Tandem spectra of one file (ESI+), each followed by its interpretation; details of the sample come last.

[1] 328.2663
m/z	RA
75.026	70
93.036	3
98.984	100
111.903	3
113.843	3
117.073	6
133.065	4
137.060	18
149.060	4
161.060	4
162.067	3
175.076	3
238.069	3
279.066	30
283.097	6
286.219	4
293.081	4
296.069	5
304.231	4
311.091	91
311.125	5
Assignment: Unassigned. Retention 8.8 min.

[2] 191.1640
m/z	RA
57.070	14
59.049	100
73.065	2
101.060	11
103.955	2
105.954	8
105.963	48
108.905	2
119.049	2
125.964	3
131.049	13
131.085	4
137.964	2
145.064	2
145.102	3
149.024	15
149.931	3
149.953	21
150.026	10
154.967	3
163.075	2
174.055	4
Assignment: Peaks explained: 59.049 C3H7O+, 57.070 C4H9+. Ion C10H23O3+, likely [M+H]+ of C10H22O3; structure open. Likely class: Organooxygen compounds. Retention 9.0 min.
Possible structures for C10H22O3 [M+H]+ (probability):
- 1-(1-butoxypropan-2-yloxy)propan-2-ol, CCCCOCC(C)OCC(C)O (20%)
- 2-(2-butoxypropoxy)propan-1-ol, CCCCOC(C)COC(C)CO (4%)
- not listed (76%)

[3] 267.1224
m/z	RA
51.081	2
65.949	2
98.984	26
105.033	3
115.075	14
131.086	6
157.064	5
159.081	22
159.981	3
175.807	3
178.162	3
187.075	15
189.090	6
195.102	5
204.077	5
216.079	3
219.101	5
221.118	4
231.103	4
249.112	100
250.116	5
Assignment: Main product ions: 249.112 C14H17O4+, 159.081 C11H11O+. Ion C14H19O5+, likely [M+H]+ of C14H18O5; structure open. Retention 9.4 min.

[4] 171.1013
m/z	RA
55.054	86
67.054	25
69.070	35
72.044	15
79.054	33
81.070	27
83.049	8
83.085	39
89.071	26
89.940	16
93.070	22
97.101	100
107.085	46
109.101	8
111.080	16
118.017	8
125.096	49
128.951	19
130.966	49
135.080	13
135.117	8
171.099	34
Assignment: Assigned ions: 125.096 C8H13O+, 107.085 C8H11+, 97.101 C7H13+, 83.085 C6H11+, 69.070 C5H9+, 55.054 C4H7+. The ion is C9H15O3+. Likely class: Lactones. Retention 9.4 min.

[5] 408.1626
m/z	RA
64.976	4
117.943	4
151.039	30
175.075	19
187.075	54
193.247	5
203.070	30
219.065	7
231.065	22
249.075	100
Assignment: No confident match or formula. Retention 8.6 min.

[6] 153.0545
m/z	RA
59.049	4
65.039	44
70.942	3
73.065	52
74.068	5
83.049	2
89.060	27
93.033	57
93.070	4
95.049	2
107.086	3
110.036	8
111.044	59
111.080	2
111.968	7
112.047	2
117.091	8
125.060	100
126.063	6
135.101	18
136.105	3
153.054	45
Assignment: Losses: CO (carbon monoxide) to 125.060. C8H8O3, [M+H]+: Vanillin or an isomer (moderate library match). COc1cc(C=O)ccc1O The spectrum does not separate it from 3-Methylsalicylic acid (Cc1cccc(C(=O)O)c1O). Compound class: Benzenoids / Phenols. Retention 8.8 min.

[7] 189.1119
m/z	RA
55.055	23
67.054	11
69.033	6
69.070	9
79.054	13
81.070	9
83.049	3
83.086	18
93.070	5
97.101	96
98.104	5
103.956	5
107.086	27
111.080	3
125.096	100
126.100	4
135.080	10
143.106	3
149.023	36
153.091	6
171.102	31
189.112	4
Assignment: Main product ions: 125.096 C8H13O+, 97.101 C7H13+. C9H16O4, seen as [M+H]+. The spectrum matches Azelaic acid, O=C(O)CCCCCCCC(=O)O (MSI level 2). Belongs to Lipids and lipid-like molecules / Fatty Acyls. Retention 9.4 min.

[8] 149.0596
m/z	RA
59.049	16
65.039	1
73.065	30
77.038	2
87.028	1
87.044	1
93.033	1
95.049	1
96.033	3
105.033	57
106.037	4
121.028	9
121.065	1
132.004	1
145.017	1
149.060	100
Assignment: Main product ions: 121.028 C7H5O2+, 105.033 C7H5O+. The ion is C9H9O2+. Retention 9.4 min.

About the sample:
The study covers: Aspergillaceae sp., Meruliaceae sp.
Instrument: Q Exactive Plus
Study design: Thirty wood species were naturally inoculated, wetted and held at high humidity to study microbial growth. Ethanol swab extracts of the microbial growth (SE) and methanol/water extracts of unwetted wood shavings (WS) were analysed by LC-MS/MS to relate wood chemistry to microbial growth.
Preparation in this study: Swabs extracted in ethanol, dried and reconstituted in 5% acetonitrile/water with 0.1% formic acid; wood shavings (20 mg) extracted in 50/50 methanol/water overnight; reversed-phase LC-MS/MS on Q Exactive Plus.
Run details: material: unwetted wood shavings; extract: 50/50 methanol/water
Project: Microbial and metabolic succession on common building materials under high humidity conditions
